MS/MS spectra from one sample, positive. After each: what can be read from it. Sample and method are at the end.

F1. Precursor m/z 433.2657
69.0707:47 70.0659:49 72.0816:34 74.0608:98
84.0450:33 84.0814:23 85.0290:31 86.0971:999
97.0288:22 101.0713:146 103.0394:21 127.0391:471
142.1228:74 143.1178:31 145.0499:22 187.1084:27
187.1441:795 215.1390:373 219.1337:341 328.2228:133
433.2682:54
Likely formula C19H36N4O7 ([M+H]+, ion C19H37N4O7+). Likely class: Polypeptides. Estimated probability 0.92. Retention time: 60 s.
Assigned peaks: 433.2682 C19H37N4O7+ (precursor); 328.2228 C16H30N3O4+; 219.1337 C9H19N2O4+; 215.1390 C10H19N2O3+; 187.1441 C9H19N2O2+; 142.1228 C8H16NO+; 127.0391 C6H7O3+; 101.0713 C4H9N2O+; 86.0971 C5H12N+; 74.0608 C3H8NO+; 70.0659 C4H8N+; 69.0707 C5H9+

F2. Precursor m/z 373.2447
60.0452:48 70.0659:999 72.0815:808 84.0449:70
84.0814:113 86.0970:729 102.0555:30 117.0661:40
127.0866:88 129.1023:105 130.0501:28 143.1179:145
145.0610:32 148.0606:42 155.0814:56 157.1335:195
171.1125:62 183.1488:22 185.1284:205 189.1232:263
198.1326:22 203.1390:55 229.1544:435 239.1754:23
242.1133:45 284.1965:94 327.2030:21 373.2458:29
Likely formula C17H32N4O5 ([M+H]+, ion C17H33N4O5+). Likely class: Polypeptides. Estimated probability 0.94. Retention time: 58 s.
Assigned peaks: 373.2458 C17H33N4O5+ (precursor); 284.1965 C14H26N3O3+ (C3H7NO2 lost); 242.1133 C10H16N3O4+; 229.1544 C11H21N2O3+; 203.1390 C9H19N2O3+; 189.1232 C8H17N2O3+; 185.1284 C9H17N2O2+; 171.1125 C8H15N2O2+; 157.1335 C8H17N2O+; 155.0814 C7H11N2O2+; 148.0606 C5H10NO4+; 143.1179 C7H15N2O+; 129.1023 C6H13N2O+; 127.0866 C6H11N2O+; 117.0661 C4H9N2O2+; 86.0970 C5H12N+; 84.0814 C5H10N+; 84.0449 C4H6NO+; 72.0815 C4H10N+; 70.0659 C4H8N+; 60.0452 C2H6NO+

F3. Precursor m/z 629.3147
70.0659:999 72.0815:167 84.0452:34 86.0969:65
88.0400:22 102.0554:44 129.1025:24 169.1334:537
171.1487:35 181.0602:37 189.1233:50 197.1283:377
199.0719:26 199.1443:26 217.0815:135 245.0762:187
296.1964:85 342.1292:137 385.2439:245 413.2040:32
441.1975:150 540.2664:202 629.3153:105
Likely formula C27H44N6O11 ([M+H]+, ion C27H45N6O11+). Likely class: Polypeptides. Estimated probability 0.98. Retention time: 59 s.
Chance of each structure for C27H44N6O11 [M+H]+: CC(NC(=O)C(NC(=O)C(NC(=O)C1CCCN1C(=O)C(CCC(=O)O)NC(=O)C(N)CC(=O)O)C(C)C)C(C)C)C(=O)O (in silico) (13%); other (87%)
Assigned peaks: 629.3153 C27H45N6O11+ (precursor); 540.2664 C24H38N5O9+ (C3H7NO2 lost); 441.1975 C19H29N4O8+; 296.1964 C15H26N3O3+; 217.0815 C8H13N2O5+; 197.1283 C10H17N2O2+; 189.1233 C8H17N2O3+; 169.1334 C9H17N2O+; 102.0554 C4H8NO2+; 86.0969 C5H12N+; 72.0815 C4H10N+; 70.0659 C4H8N+

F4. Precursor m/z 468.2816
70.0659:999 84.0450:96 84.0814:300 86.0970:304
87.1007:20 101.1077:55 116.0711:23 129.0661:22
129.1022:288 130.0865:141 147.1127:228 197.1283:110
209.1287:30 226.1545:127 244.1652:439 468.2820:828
Composition C22H38N5O6+; not identified further. Likely class: Polypeptides. Estimated probability 1.00. Retention time: 60 s.
Assigned peaks: 468.2820 C22H38N5O6+ (precursor); 244.1652 C11H22N3O3+; 226.1545 C11H20N3O2+; 197.1283 C10H17N2O2+; 147.1127 C6H15N2O2+; 130.0865 C6H12NO2+; 129.1022 C6H13N2O+; 101.1077 C5H13N2+; 86.0970 C5H12N+; 84.0814 C5H10N+; 84.0450 C4H6NO+; 70.0659 C4H8N+

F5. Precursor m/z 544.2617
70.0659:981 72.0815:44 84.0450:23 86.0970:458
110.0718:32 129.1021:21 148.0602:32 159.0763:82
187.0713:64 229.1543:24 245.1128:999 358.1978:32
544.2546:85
Likely formula C23H37N5O10 ([M+H]+, ion C23H38N5O10+). Likely class: Polypeptides. Estimated probability 0.99. Retention time: 59 s.
Assigned peaks: 245.1128 C10H17N2O5+; 187.0713 C7H11N2O4+; 159.0763 C6H11N2O3+; 86.0970 C5H12N+; 72.0815 C4H10N+; 70.0659 C4H8N+

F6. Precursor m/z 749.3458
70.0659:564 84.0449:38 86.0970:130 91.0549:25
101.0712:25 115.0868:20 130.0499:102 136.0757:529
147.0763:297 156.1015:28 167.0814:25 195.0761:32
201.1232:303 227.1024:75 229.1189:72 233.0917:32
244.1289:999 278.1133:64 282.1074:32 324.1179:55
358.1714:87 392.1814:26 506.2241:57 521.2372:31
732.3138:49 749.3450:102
Likely formula C33H48N8O12 ([M+H]+, ion C33H49N8O12+). Likely class: Polypeptides. Estimated probability 1.00. Retention time: 59 s.
Assigned peaks: 749.3450 C33H49N8O12+ (precursor); 278.1133 C13H16N3O4+; 244.1289 C10H18N3O4+; 229.1189 C10H17N2O4+; 227.1024 C10H15N2O4+; 201.1232 C9H17N2O3+; 147.0763 C5H11N2O3+; 136.0757 C8H10NO+; 130.0499 C5H8NO3+; 86.0970 C5H12N+; 70.0659 C4H8N+

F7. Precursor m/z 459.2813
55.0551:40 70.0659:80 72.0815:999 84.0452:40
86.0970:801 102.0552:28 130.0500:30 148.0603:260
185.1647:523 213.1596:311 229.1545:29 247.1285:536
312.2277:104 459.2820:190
Likely formula C21H38N4O7 ([M+H]+, ion C21H39N4O7+). Likely class: Polypeptides. Estimated probability 1.00. Retention time: 58 s.
Assigned peaks: 459.2820 C21H39N4O7+ (precursor); 312.2277 C16H30N3O3+; 247.1285 C10H19N2O5+; 213.1596 C11H21N2O2+; 185.1647 C10H21N2O+; 148.0603 C5H10NO4+; 86.0970 C5H12N+; 72.0815 C4H10N+; 70.0659 C4H8N+; 55.0551 C4H7+

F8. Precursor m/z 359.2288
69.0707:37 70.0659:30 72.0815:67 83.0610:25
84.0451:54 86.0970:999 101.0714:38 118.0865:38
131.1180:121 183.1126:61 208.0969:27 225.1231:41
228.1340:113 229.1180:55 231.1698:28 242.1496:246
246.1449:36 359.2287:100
Likely formula C16H30N4O5 ([M+H]+, ion C16H31N4O5+). Likely class: Carboxylic acids and derivatives. Estimated probability 0.99. Retention time: 63 s.
Chance of each structure for C16H30N4O5 [M+H]+: Ile-Gln-Val, CCC(C)C(N)C(=O)NC(CCC(N)=O)C(=O)NC(C(=O)O)C(C)C (19%); Leu-Gln-Val, CC(C)CC(N)C(=O)NC(CCC(N)=O)C(=O)NC(C(=O)O)C(C)C (11%); other (70%)
Assigned peaks: 359.2287 C16H31N4O5+ (precursor); 242.1496 C11H20N3O3+; 229.1180 C10H17N2O4+; 228.1340 C10H18N3O3+; 225.1231 C11H17N2O3+; 183.1126 C9H15N2O2+; 131.1180 C6H15N2O+; 86.0970 C5H12N+; 84.0451 C4H6NO+; 72.0815 C4H10N+

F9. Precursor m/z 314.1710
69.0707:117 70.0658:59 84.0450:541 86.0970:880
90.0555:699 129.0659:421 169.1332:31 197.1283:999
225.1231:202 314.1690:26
Composition C14H24N3O5+; not identified further. Estimated probability 1.00. Retention time: 59 s.
Assigned peaks: 314.1690 C14H24N3O5+ (precursor); 225.1231 C11H17N2O3+ (C3H7NO2 lost); 197.1283 C10H17N2O2+; 129.0659 C5H9N2O2+; 90.0555 C3H8NO2+; 86.0970 C5H12N+; 84.0450 C4H6NO+; 70.0658 C4H8N+; 69.0707 C5H9+

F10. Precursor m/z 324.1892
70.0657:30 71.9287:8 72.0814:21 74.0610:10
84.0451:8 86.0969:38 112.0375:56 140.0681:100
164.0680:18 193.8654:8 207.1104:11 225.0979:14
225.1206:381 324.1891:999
Likely formula C14H27N3O4 ([M+Na]+, ion C14H27N3NaO4+). Estimated probability 0.96. Retention time: 62 s.
Chance of each structure for C14H27N3O4 [M+Na]+: Leu-Ala-Val, CC(C)CC(N)C(=O)NC(C)C(=O)NC(C(=O)O)C(C)C (8%); Ile-Ala-Val, CCC(C)C(N)C(=O)NC(C)C(=O)NC(C(=O)O)C(C)C (7%); Ala-Leu-Val, CC(C)CC(NC(=O)C(C)N)C(=O)NC(C(=O)O)C(C)C (6%); Ala-Ile-Val, CCC(C)C(NC(=O)C(C)N)C(=O)NC(C(=O)O)C(C)C (5%); other (74%)
Assigned peaks: 324.1891 C14H27N3NaO4+ (precursor); 225.1206 C9H18N2NaO3+ (C5H9NO lost); 164.0680 C7H11NNaO2+; 140.0681 C5H11NNaO2+; 112.0375 C3H7NNaO2+; 86.0969 C5H12N+; 72.0814 C4H10N+; 70.0657 C4H8N+

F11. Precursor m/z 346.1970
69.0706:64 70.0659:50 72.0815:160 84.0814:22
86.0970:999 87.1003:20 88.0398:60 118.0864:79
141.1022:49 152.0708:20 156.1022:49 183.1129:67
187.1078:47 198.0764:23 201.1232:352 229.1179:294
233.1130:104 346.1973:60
Likely formula C15H27N3O6 ([M+H]+, ion C15H28N3O6+). Likely class: Polypeptides. Estimated probability 1.00. Retention time: 63 s.
Chance of each structure for C15H27N3O6 [M+H]+: Ile-Asp-Val, CCC(C)C(N)C(=O)NC(CC(=O)O)C(=O)NC(C(=O)O)C(C)C (48%); Leu-Asp-Val, CC(C)CC(N)C(=O)NC(CC(=O)O)C(=O)NC(C(=O)O)C(C)C (17%); other (35%)
Assigned peaks: 346.1973 C15H28N3O6+ (precursor); 233.1130 C9H17N2O5+; 229.1179 C10H17N2O4+; 201.1232 C9H17N2O3+; 187.1078 C8H15N2O3+; 183.1129 C9H15N2O2+; 156.1022 C8H14NO2+; 141.1022 C7H13N2O+; 118.0864 C5H12NO2+; 88.0398 C3H6NO2+; 86.0970 C5H12N+; 72.0815 C4H10N+; 70.0659 C4H8N+; 69.0706 C5H9+

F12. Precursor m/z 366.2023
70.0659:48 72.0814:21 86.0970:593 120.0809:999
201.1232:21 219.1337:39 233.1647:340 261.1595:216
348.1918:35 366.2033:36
Composition C18H28N3O5+; not identified further. Likely class: Polypeptides. Estimated probability 1.00. Retention time: 62 s.
Assigned peaks: 366.2033 C18H28N3O5+ (precursor); 261.1595 C15H21N2O2+; 233.1647 C14H21N2O+; 120.0809 C8H10N+; 86.0970 C5H12N+; 70.0659 C4H8N+

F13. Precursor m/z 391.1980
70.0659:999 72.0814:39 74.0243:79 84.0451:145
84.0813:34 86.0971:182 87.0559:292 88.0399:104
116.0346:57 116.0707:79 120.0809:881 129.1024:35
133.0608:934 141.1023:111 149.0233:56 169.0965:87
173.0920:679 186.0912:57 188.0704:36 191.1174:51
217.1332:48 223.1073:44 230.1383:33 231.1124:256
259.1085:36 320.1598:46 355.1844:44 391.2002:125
Likely formula C19H26N4O5 ([M+H]+, ion C19H27N4O5+). Estimated probability 0.98. Retention time: 62 s.
Assigned peaks: 391.2002 C19H27N4O5+ (precursor); 231.1124 C13H15N2O2+; 223.1073 C11H15N2O3+; 217.1332 C13H17N2O+; 191.1174 C11H15N2O+; 186.0912 C12H12NO+; 173.0920 C7H13N2O3+; 169.0965 C8H13N2O2+; 149.0233 C8H5O3+; 141.1023 C7H13N2O+; 133.0608 C4H9N2O3+; 120.0809 C8H10N+; 116.0707 C5H10NO2+; 116.0346 C4H6NO3+; 88.0399 C3H6NO2+; 87.0559 C3H7N2O+; 86.0971 C5H12N+; 84.0451 C4H6NO+; 74.0243 C2H4NO2+; 70.0659 C4H8N+

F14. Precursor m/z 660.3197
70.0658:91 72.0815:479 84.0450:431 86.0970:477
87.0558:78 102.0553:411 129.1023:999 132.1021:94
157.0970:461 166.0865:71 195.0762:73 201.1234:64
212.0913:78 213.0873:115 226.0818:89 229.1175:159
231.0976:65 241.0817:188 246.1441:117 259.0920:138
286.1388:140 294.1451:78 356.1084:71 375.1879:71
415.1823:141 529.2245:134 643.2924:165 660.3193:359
Likely formula C27H45N7O12 ([M+H]+, ion C27H46N7O12+). Likely class: Carboxylic acids and derivatives. Estimated probability 0.98. Retention time: 62 s.
Assigned peaks: 660.3193 C27H46N7O12+ (precursor); 643.2924 C27H43N6O12+ (NH3 lost); 529.2245 C21H33N6O10+; 294.1451 C14H20N3O4+; 286.1388 C10H18N6O4+•; 259.0920 C10H15N2O6+; 241.0817 C10H13N2O5+; 231.0976 C9H15N2O5+; 229.1175 C8H15N5O3+•; 226.0818 C9H12N3O4+; 213.0873 C9H13N2O4+; 212.0913 C10H14NO4+; 201.1234 C9H17N2O3+; 195.0762 C9H11N2O3+; 166.0865 C9H12NO2+; 157.0970 C7H13N2O2+; 132.1021 C6H14NO2+; 129.1023 C6H13N2O+; 102.0553 C4H8NO2+; 87.0558 C3H7N2O+; 86.0970 C5H12N+; 84.0450 C4H6NO+; 72.0815 C4H10N+; 70.0658 C4H8N+

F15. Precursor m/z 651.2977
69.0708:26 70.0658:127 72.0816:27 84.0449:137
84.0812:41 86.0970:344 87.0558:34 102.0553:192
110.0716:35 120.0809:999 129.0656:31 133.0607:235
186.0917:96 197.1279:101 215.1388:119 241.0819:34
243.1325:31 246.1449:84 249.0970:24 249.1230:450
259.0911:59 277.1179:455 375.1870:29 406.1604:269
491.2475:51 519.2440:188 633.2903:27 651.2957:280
Likely formula C29H42N6O11 ([M+H]+, ion C29H43N6O11+). Likely class: Carboxylic acids and derivatives. Estimated probability 1.00. Retention time: 64 s.
Assigned peaks: 651.2957 C29H43N6O11+ (precursor); 519.2440 C25H35N4O8+; 491.2475 C19H35N6O9+; 406.1604 C19H24N3O7+; 277.1179 C14H17N2O4+; 249.1230 C13H17N2O3+; 246.1449 C10H20N3O4+; 215.1388 C10H19N2O3+; 197.1279 C10H17N2O2+; 186.0917 C12H12NO+; 133.0607 C4H9N2O3+; 120.0809 C8H10N+; 102.0553 C4H8NO2+; 86.0970 C5H12N+; 84.0812 C5H10N+; 84.0449 C4H6NO+; 70.0658 C4H8N+

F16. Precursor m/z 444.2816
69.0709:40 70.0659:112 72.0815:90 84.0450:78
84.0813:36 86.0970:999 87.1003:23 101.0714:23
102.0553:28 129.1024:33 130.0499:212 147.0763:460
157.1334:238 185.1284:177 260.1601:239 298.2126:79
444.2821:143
Likely formula C20H37N5O6 ([M+H]+, ion C20H38N5O6+). Estimated probability 0.99. Retention time: 66 s.
Assigned peaks: 444.2821 C20H38N5O6+ (precursor); 298.2126 C15H28N3O3+; 260.1601 C11H22N3O4+; 185.1284 C9H17N2O2+; 157.1334 C8H17N2O+; 147.0763 C5H11N2O3+; 130.0499 C5H8NO3+; 86.0970 C5H12N+; 84.0450 C4H6NO+; 72.0815 C4H10N+; 70.0659 C4H8N+

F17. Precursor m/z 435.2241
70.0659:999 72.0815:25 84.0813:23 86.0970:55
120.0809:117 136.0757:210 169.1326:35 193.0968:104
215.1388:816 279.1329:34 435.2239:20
Likely formula C21H30N4O6 ([M+H]+, ion C21H31N4O6+). Likely class: Polypeptides. Estimated probability 1.00. Retention time: 63 s.
Chance of each structure for C21H30N4O6 [M+H]+: CC(C)C(NC(=O)C1CCCN1C(=O)C(Cc1ccc(O)cc1)NC(=O)CN)C(=O)O (in silico) (21%); other (79%)
Assigned peaks: 435.2239 C21H31N4O6+ (precursor); 215.1388 C10H19N2O3+; 193.0968 C10H13N2O2+; 136.0757 C8H10NO+; 120.0809 C8H10N+; 86.0970 C5H12N+; 70.0659 C4H8N+

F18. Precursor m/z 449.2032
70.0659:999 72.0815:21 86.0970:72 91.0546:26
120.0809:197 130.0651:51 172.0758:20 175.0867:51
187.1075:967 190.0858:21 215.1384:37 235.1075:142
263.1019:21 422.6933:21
Likely formula C21H28N4O7 ([M+H]+, ion C21H29N4O7+). Estimated probability 1.00. Retention time: 64 s.
Chance of each structure for C21H28N4O7 [M+H]+: CC(NC(=O)C1CCCN1C(=O)C(Cc1ccccc1)NC(=O)C(N)CC(=O)O)C(=O)O (in silico) (23%); other (77%)
Assigned peaks: 235.1075 C12H15N2O3+; 187.1075 C8H15N2O3+; 175.0867 C10H11N2O+; 130.0651 C9H8N+; 120.0809 C8H10N+; 86.0970 C5H12N+; 70.0659 C4H8N+

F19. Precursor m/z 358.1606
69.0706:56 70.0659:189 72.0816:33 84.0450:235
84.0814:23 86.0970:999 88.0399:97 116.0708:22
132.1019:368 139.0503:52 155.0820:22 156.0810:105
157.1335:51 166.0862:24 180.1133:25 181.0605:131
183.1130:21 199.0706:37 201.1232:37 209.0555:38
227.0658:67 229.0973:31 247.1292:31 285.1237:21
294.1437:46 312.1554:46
Likely formula C15H23N3O7 ([M+H]+, ion C15H24N3O7+). Estimated probability 0.91. Retention time: 64 s.
Chance of each structure for C15H23N3O7 [M+H]+: CCC(C)C(NC(=O)C(CC(=O)O)NC(=O)C1CCC(=O)N1)C(=O)O (in silico) (14%); other (86%)
Assigned peaks: 312.1554 C14H22N3O5+ (CH2O2 lost); 227.0658 C9H11N2O5+; 181.0605 C8H9N2O3+; 157.1335 C8H17N2O+; 156.0810 C11H10N+; 139.0503 C6H7N2O2+; 132.1019 C6H14NO2+; 88.0399 C3H6NO2+; 86.0970 C5H12N+; 84.0450 C4H6NO+; 70.0659 C4H8N+; 69.0706 C5H9+

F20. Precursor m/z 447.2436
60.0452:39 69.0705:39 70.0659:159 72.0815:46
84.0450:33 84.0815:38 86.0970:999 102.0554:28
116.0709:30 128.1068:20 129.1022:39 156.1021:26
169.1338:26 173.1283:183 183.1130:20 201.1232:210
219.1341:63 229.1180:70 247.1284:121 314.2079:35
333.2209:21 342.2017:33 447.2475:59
Likely formula C19H34N4O8 ([M+H]+, ion C19H35N4O8+). Estimated probability 0.96. Retention time: 64 s.
Assigned peaks: 447.2475 C19H35N4O8+ (precursor); 247.1284 C10H19N2O5+; 229.1180 C10H17N2O4+; 219.1341 C9H19N2O4+; 201.1232 C9H17N2O3+; 173.1283 C8H17N2O2+; 86.0970 C5H12N+; 72.0815 C4H10N+; 70.0659 C4H8N+

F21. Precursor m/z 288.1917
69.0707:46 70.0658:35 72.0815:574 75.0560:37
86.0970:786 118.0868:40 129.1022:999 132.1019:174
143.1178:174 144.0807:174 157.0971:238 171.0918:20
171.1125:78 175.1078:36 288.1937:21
Likely formula C13H25N3O4 ([M+H]+, ion C13H26N3O4+). Likely class: Carboxylic acids and derivatives. Estimated probability 0.97. Retention time: 61 s.
Chance of each structure for C13H25N3O4 [M+H]+: Gly-Val-Leu, CC(C)CC(NC(=O)C(NC(=O)CN)C(C)C)C(=O)O (32%); Gly-Val-Ile, CCC(C)C(NC(=O)C(NC(=O)CN)C(C)C)C(=O)O (7%); other (61%)
Assigned peaks: 288.1937 C13H26N3O4+ (precursor); 171.1125 C8H15N2O2+; 157.0971 C7H13N2O2+; 144.0807 C10H10N+; 143.1178 C7H15N2O+; 132.1019 C6H14NO2+; 129.1022 C6H13N2O+; 86.0970 C5H12N+; 72.0815 C4H10N+; 69.0707 C5H9+

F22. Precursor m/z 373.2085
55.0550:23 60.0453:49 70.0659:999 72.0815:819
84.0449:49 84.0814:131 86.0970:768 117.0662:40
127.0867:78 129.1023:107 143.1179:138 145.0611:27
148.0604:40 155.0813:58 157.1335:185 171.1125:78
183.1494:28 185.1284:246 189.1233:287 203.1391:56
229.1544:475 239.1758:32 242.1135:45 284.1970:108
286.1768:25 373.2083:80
Likely formula C16H28N4O6 ([M+H]+, ion C16H29N4O6+). Likely class: Polypeptides. Estimated probability 0.96. Retention time: 58 s.
Assigned peaks: 373.2083 C16H29N4O6+ (precursor); 284.1970 C14H26N3O3+ (C2H3NO3 lost); 242.1135 C10H16N3O4+; 229.1544 C11H21N2O3+; 203.1391 C9H19N2O3+; 189.1233 C8H17N2O3+; 185.1284 C9H17N2O2+; 171.1125 C8H15N2O2+; 157.1335 C8H17N2O+; 155.0813 C7H11N2O2+; 143.1179 C7H15N2O+; 129.1023 C6H13N2O+; 127.0867 C6H11N2O+; 86.0970 C5H12N+; 84.0814 C5H10N+; 84.0449 C4H6NO+; 72.0815 C4H10N+; 70.0659 C4H8N+; 60.0453 C2H6NO+

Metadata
Sample origin: Solanum tuberosum
Acquired on: Orbitrap
Sample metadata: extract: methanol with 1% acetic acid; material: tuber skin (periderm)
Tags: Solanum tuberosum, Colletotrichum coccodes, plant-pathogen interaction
